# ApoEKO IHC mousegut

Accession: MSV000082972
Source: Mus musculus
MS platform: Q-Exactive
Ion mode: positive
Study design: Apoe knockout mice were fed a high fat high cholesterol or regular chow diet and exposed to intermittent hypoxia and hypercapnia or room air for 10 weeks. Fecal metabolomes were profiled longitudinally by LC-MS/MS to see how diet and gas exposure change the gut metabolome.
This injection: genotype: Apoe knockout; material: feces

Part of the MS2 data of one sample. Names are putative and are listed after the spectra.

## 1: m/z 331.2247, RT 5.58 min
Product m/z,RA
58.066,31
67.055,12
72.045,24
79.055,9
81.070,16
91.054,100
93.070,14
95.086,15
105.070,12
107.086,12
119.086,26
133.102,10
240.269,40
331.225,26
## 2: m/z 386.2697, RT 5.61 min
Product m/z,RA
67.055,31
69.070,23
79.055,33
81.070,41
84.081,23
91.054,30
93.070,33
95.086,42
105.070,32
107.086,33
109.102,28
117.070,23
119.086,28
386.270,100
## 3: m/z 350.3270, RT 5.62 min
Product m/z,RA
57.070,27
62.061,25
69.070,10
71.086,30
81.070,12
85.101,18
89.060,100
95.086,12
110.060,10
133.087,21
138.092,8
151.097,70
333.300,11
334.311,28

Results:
1 (331.2247): The ion is C19H32NaO3+. Another ion of the same compound would help confirm this.
Assigned peaks: 67.055 = C5H7+; 79.055 = C6H7+; 81.070 = C6H9+; 91.054 = C7H7+; 93.070 = C7H9+; 95.086 = C7H11+; 105.070 = C8H9+; 107.086 = C8H11+; 119.086 = C9H11+; 133.102 = C10H13+; 331.225 = precursor
2 (386.2697): Tentative composition C24H36NO3+.
Assigned peaks: 67.055 = C5H7+; 69.070 = C5H9+; 79.055 = C6H7+; 81.070 = C6H9+; 84.081 = C5H10N+; 91.054 = C7H7+; 93.070 = C7H9+; 95.086 = C7H11+; 105.070 = C8H9+; 107.086 = C8H11+; 109.102 = C8H13+; 117.070 = C9H9+; 119.086 = C9H11+; 386.270 = precursor
3 (350.3270): The ion is C19H44NO4+. Class: Organooxygen compounds.
Assigned peaks: 57.070 = C4H9+; 69.070 = C5H9+; 71.086 = C5H11+; 81.070 = C6H9+; 85.101 = C6H13+; 95.086 = C7H11+; 151.097 = C6H15O4+; 333.300 = C19H41O4+
